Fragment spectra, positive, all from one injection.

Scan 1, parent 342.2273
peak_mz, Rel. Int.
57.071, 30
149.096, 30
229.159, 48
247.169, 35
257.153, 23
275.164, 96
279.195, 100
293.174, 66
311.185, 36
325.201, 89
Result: Likely formula C18H28O5 ([M+NH4]+, ion C18H32NO5+). Observed at 568 s.
Assigned peaks: 325.201: C18H29O5+ loss of NH3 | 311.185: C17H27O5+ loss of CH5N | 293.174: C17H25O4+ loss of CH7NO | 279.195: C17H27O3+ loss of CH5NO2 | 275.164: C17H23O3+ loss of CH9NO2 | 257.153: C17H21O2+ loss of CH11NO3 | 247.169: C16H23O2+ loss of C2H9NO3 | 229.159: C16H21O+ | 149.096: C10H13O+ | 57.071: C4H9+

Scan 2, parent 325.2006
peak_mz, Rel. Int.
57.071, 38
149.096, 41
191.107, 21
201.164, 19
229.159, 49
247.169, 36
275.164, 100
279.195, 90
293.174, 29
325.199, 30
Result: The ion is C18H29O5+. Observed at 568 s.
Assigned peaks: 325.199: C18H29O5+ precursor | 293.174: C17H25O4+ loss of CH4O | 279.195: C17H27O3+ loss of CH2O2 | 275.164: C17H23O3+ loss of CH6O2 | 247.169: C16H23O2+ loss of C2H6O3 | 229.159: C16H21O+ loss of C2H8O4 | 201.164: C15H21+ | 191.107: C12H15O2+ | 149.096: C10H13O+ | 57.071: C4H9+

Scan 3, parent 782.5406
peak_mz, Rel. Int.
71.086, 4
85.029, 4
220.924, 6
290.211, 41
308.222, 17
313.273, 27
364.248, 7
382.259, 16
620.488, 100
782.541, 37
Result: Not annotated. Observed at 568 s.

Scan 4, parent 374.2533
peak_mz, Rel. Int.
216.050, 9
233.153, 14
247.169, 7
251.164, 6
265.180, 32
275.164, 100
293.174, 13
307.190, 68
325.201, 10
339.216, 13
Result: Likely formula C19H32O6 ([M+NH4]+, ion C19H36NO6+). Observed at 568 s.
Assigned peaks: 339.216: C19H31O5+ loss of H2O + NH3 | 325.201: C18H29O5+ loss of CH7NO | 307.190: C18H27O4+ loss of CH9NO2 | 293.174: C17H25O4+ loss of C2H11NO2 | 275.164: C17H23O3+ loss of C2H13NO3 | 265.180: C16H25O3+ | 247.169: C16H23O2+

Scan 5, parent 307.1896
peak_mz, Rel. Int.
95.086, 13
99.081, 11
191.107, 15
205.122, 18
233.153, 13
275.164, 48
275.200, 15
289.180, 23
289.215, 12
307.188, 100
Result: Unassigned. Observed at 569 s.

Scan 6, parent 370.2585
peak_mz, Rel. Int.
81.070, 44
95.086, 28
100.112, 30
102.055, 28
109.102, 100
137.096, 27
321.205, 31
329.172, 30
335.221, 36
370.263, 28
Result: The ion is C20H36NO5+. Observed at 570 s.
Assigned peaks: 370.263: C20H36NO5+ precursor | 335.221: C20H31O4+ loss of H2O + NH3 | 137.096: C9H13O+ | 109.102: C8H13+ | 95.086: C7H11+ | 81.070: C6H9+

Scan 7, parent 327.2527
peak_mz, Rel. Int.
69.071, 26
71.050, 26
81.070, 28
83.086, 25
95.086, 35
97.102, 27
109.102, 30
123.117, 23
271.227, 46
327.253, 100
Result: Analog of MG 18:1; mass difference -30.0470, -C2H6. That gives C19H34O4 ([M+H]+). The formula is firmer than the structure. Observed at 570 s.
Assigned peaks: 327.253: C19H35O4+ precursor | 123.117: C9H15+ | 109.102: C8H13+ | 97.102: C7H13+ | 95.086: C7H11+ | 83.086: C6H11+ | 81.070: C6H9+ | 71.050: C4H7O+ | 69.071: C5H9+

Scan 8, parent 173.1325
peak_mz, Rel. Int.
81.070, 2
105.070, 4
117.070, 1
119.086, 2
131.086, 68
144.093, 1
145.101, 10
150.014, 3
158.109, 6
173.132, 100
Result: The ion is C13H17+. Observed at 572 s.
Assigned peaks: 173.132: C13H17+ precursor | 145.101: C11H13+ loss of C2H4 | 131.086: C10H11+ loss of C3H6 | 105.070: C8H9+ loss of C5H8

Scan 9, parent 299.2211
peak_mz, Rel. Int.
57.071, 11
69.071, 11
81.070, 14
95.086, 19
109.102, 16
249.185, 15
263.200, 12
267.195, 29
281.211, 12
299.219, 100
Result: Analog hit: Isorangiformic acid | CCCCCCCCCCCCCCC(C(=O)O)C(CC(=O)O)C(=O)OC | [M+H]+ | delta -88.0524 | -C4H8O2. Formula C17H30O4, [M+H]+. The scaffold is a hypothesis. Observed at 573 s.
Assigned peaks: 299.219: C17H31O4+ precursor | 281.211: C17H29O3+ loss of H2O | 267.195: C16H27O3+ loss of CH4O | 249.185: C16H25O2+ loss of CH6O2 | 109.102: C8H13+ | 95.086: C7H11+ | 81.070: C6H9+ | 69.071: C5H9+ | 57.071: C4H9+

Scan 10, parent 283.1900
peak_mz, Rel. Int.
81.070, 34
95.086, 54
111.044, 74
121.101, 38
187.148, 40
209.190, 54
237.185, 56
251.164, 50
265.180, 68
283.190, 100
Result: The ion is C16H27O4+. Observed at 574 s.
Assigned peaks: 283.190: C16H27O4+ precursor | 265.180: C16H25O3+ loss of H2O | 251.164: C15H23O3+ loss of CH4O | 237.185: C15H25O2+ loss of CH2O2 | 209.190: C14H25O+ loss of C2H2O3 | 187.148: C14H19+ loss of C2H8O4 | 121.101: C9H13+ | 111.044: C6H7O2+ | 95.086: C7H11+ | 81.070: C6H9+

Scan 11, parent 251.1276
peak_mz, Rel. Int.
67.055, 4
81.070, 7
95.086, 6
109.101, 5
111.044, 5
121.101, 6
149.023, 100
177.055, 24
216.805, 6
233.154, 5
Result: The ion is C14H19O4+. Class: Benzene and substituted derivatives. May be an in-source fragment. Observed at 574 s.
Assigned peaks: 177.055: C10H9O3+ loss of C4H10O | 149.023: C8H5O3+ | 121.101: C9H13+ | 111.044: C6H7O2+ | 109.101: C8H13+ | 95.086: C7H11+ | 81.070: C6H9+ | 67.055: C5H7+

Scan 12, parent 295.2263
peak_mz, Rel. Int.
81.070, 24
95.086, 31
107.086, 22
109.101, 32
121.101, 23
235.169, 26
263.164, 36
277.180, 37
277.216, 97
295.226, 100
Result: The ion is C18H31O3+. Observed at 574 s.
Assigned peaks: 295.226: C18H31O3+ precursor | 277.216: C18H29O2+ loss of H2O | 235.169: C15H23O2+ loss of C3H8O | 121.101: C9H13+ | 109.101: C8H13+ | 107.086: C8H11+ | 95.086: C7H11+ | 81.070: C6H9+

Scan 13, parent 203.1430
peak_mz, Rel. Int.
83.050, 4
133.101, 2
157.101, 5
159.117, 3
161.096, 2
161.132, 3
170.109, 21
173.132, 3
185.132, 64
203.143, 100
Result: The ion is C14H19O+. Observed at 576 s.
Assigned peaks: 203.143: C14H19O+ precursor | 185.132: C14H17+ loss of H2O | 173.132: C13H17+ loss of CH2O | 170.109: C13H14+• | 161.132: C12H17+ loss of C2H2O | 159.117: C12H15+ loss of C2H4O | 157.101: C12H13+ loss of C2H6O | 83.050: C5H7O+

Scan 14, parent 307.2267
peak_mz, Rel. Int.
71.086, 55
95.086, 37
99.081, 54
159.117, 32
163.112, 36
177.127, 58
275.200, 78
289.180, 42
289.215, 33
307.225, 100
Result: The ion is C19H31O3+. Observed at 580 s.
Assigned peaks: 307.225: C19H31O3+ precursor | 275.200: C18H27O2+ loss of CH4O | 177.127: C12H17O+ | 163.112: C11H15O+ | 159.117: C12H15+ | 99.081: C6H11O+ | 95.086: C7H11+ | 71.086: C5H11+

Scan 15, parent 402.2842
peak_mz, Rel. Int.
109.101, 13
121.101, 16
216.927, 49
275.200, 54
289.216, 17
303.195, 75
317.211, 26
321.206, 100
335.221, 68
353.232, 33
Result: Likely formula C21H36O6 ([M+NH4]+, ion C21H40NO6+). Observed at 582 s.
Assigned peaks: 353.232: C20H33O5+ loss of CH7NO | 335.221: C20H31O4+ loss of CH9NO2 | 321.206: C19H29O4+ loss of C2H11NO2 | 317.211: C20H29O3+ loss of CH11NO3 | 303.195: C19H27O3+ loss of C2H13NO3 | 275.200: C18H27O2+ | 121.101: C9H13+ | 109.101: C8H13+

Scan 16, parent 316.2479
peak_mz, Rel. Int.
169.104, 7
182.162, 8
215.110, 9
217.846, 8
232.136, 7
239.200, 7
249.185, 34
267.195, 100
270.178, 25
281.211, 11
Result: Likely formula C17H30O4 ([M+NH4]+, ion C17H34NO4+). Observed at 582 s.
Assigned peaks: 281.211: C17H29O3+ loss of H2O + NH3 | 267.195: C16H27O3+ loss of CH7NO | 249.185: C16H25O2+ loss of CH9NO2 | 239.200: C15H27O2+ loss of C2H7NO2

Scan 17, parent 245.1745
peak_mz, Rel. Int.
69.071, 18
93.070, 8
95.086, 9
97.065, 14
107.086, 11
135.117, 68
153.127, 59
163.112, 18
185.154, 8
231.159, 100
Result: Likely formula C13H24O4 ([M+H]+, ion C13H25O4+). Class: Fatty Acyls. Observed at 583 s.
Structure candidates for C13H24O4 [M+H]+, most likely first: Dimethyl undecanedioate, COC(=O)CCCCCCCCCC(=O)OC, p=0.14 | 12-methoxy-12-oxododecanoic acid, COC(=O)CCCCCCCCCCC(=O)O, p=0.04 | none of these, p=0.82
Assigned peaks: 231.159: C12H23O4+ loss of CH2 | 185.154: C11H21O2+ loss of C2H4O2 | 163.112: C11H15O+ loss of C2H10O3 | 153.127: C10H17O+ loss of C3H8O3 | 135.117: C10H15+ | 107.086: C8H11+ | 97.065: C6H9O+ | 95.086: C7H11+ | 93.070: C7H9+ | 69.071: C5H9+

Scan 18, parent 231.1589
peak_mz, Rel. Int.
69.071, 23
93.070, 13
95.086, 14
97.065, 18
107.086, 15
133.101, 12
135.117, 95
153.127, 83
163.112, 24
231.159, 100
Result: The ion is C12H23O4+. Observed at 584 s.
Assigned peaks: 231.159: C12H23O4+ precursor | 163.112: C11H15O+ loss of CH8O3 | 153.127: C10H17O+ loss of C2H6O3 | 135.117: C10H15+ loss of C2H8O4 | 133.101: C10H13+ loss of C2H10O4 | 107.086: C8H11+ | 97.065: C6H9O+ | 95.086: C7H11+ | 93.070: C7H9+ | 69.071: C5H9+

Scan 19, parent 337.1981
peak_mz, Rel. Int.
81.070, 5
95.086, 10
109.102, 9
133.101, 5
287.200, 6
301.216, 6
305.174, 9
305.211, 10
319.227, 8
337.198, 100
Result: Likely formula C17H30O5 ([M+Na]+, ion C17H30NaO5+). Another ion of the same compound would help confirm this. Observed at 584 s.
Assigned peaks: 337.198: C17H30NaO5+ precursor | 133.101: C10H13+ | 109.102: C8H13+ | 95.086: C7H11+ | 81.070: C6H9+

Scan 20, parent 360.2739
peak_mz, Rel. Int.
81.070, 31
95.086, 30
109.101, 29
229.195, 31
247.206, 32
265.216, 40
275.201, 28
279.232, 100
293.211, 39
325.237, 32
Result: The ion is C19H38NO5+. Observed at 585 s.
Assigned peaks: 325.237: C19H33O4+ loss of H2O + NH3 | 293.211: C18H29O3+ loss of CH9NO2 | 279.232: C18H31O2+ loss of CH7NO3 | 275.201: C18H27O2+ loss of CH11NO3 | 265.216: C17H29O2+ loss of C2H9NO3 | 247.206: C17H27O+ | 229.195: C17H25+ | 109.101: C8H13+ | 95.086: C7H11+ | 81.070: C6H9+

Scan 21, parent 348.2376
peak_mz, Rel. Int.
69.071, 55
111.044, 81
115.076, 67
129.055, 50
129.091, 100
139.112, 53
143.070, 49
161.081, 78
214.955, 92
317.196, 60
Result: Likely formula C17H30O6 ([M+NH4]+, ion C17H34NO6+). Observed at 585 s.
Assigned peaks: 317.196: C16H29O6+ loss of CH5N | 161.081: C7H13O4+ | 143.070: C7H11O3+ | 139.112: C9H15O+ | 129.091: C7H13O2+ | 129.055: C6H9O3+ | 115.076: C6H11O2+ | 111.044: C6H7O2+ | 69.071: C5H9+

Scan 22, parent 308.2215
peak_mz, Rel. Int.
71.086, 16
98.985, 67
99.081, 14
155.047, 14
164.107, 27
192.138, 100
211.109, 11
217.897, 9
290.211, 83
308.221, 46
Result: Likely formula C18H29NO3 ([M+H]+, ion C18H30NO3+). Observed at 588 s.
Structure candidates for C18H29NO3 [M+H]+, most likely first: CCCCCc1ccc(C(=O)CCCCCCCC(=O)O)[nH]1 (in silico), p=0.18 | none of these, p=0.82
Assigned peaks: 308.221: C18H30NO3+ precursor | 290.211: C18H28NO2+ loss of H2O | 192.138: C12H18NO+ | 164.107: C10H14NO+ | 99.081: C6H11O+ | 71.086: C5H11+

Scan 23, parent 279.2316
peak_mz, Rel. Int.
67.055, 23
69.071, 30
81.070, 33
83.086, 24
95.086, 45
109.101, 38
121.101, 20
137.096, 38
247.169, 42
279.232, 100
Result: The ion is C18H31O2+. Observed at 589 s.
Assigned peaks: 279.232: C18H31O2+ precursor | 137.096: C9H13O+ | 121.101: C9H13+ | 109.101: C8H13+ | 95.086: C7H11+ | 83.086: C6H11+ | 81.070: C6H9+ | 69.071: C5H9+ | 67.055: C5H7+

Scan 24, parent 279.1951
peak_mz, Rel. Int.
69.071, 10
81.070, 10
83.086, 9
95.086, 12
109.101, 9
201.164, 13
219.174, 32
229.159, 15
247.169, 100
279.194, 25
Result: The ion is C17H27O3+. May be an in-source fragment. Observed at 591 s.
Assigned peaks: 279.194: C17H27O3+ precursor | 247.169: C16H23O2+ loss of CH4O | 229.159: C16H21O+ loss of CH6O2 | 219.174: C15H23O+ loss of C2H4O2 | 201.164: C15H21+ loss of C2H6O3 | 109.101: C8H13+ | 95.086: C7H11+ | 83.086: C6H11+ | 81.070: C6H9+ | 69.071: C5H9+

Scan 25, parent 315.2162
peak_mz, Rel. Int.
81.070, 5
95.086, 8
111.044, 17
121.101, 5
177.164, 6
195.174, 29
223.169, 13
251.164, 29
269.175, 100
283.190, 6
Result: Likely formula C17H30O5 ([M+H]+, ion C17H31O5+). Observed at 593 s.
Assigned peaks: 283.190: C16H27O4+ loss of CH4O | 269.175: C15H25O4+ loss of C2H6O | 251.164: C15H23O3+ loss of C2H8O2 | 223.169: C14H23O2+ loss of C3H8O3 | 195.174: C13H23O+ | 177.164: C13H21+ | 121.101: C9H13+ | 111.044: C6H7O2+ | 95.086: C7H11+ | 81.070: C6H9+

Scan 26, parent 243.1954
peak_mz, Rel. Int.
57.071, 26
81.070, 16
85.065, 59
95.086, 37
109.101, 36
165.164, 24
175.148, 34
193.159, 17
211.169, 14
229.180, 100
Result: Likely formula C14H26O3 ([M+H]+, ion C14H27O3+). Observed at 594 s.
Structure candidates for C14H26O3 [M+H]+, most likely first: methyl 11-oxotridecanoate, CCC(=O)CCCCCCCCCC(=O)OC, p=0.14 | none of these, p=0.86
Assigned peaks: 229.180: C13H25O3+ loss of CH2 | 211.169: C13H23O2+ loss of CH4O | 193.159: C13H21O+ loss of CH6O2 | 175.148: C13H19+ loss of CH8O3 | 165.164: C12H21+ loss of C2H6O3 | 109.101: C8H13+ | 95.086: C7H11+ | 85.065: C5H9O+ | 81.070: C6H9+ | 57.071: C4H9+

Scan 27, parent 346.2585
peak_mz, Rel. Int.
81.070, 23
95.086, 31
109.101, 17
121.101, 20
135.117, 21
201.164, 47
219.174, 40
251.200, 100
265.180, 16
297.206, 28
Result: The ion is C18H36NO5+. Observed at 594 s.
Assigned peaks: 265.180: C16H25O3+ loss of C2H11NO2 | 251.200: C16H27O2+ loss of C2H9NO3 | 219.174: C15H23O+ | 201.164: C15H21+ | 135.117: C10H15+ | 121.101: C9H13+ | 109.101: C8H13+ | 95.086: C7H11+ | 81.070: C6H9+

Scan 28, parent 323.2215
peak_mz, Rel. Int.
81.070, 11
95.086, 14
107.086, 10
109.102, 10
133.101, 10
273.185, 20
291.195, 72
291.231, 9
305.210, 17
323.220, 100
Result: Unknown. Observed at 595 s.

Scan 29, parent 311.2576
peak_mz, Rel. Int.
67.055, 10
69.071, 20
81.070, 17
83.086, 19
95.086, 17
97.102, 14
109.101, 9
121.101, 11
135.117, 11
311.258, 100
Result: The ion is C19H35O3+. Class: Glycerolipids. Observed at 597 s.
Assigned peaks: 311.258: C19H35O3+ precursor | 135.117: C10H15+ | 121.101: C9H13+ | 109.101: C8H13+ | 97.102: C7H13+ | 95.086: C7H11+ | 83.086: C6H11+ | 81.070: C6H9+ | 69.071: C5H9+ | 67.055: C5H7+

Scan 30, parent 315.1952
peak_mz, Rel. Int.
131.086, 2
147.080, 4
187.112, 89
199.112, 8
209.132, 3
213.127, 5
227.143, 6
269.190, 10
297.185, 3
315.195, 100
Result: Putatively 1,4a-dimethyl-9-oxo-7-propan-2-yl-3,4,10,10a-tetrahydro-2H-phenanthrene-1-carboxylic acid (C20H26O3, [M+H]+): CC(C)c1ccc2c(c1)C(=O)CC1C(C)(C(=O)O)CCCC21C. Observed at 598 s.
Assigned peaks: 315.195: C20H27O3+ precursor | 269.190: C19H25O+ loss of CH2O2 | 227.143: C16H19O+ loss of C4H8O2 | 213.127: C15H17O+ | 209.132: C16H17+ | 199.112: C14H15O+ | 187.112: C13H15O+ | 147.080: C10H11O+ | 131.086: C10H11+

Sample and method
Source given for the study: Synechococcus and Environmental
Instrument: Q-Exactive HF
Preparation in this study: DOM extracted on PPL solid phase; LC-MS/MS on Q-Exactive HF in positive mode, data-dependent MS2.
Sample metadata: method: Q-Exactive HF, positive mode, MS2
Study: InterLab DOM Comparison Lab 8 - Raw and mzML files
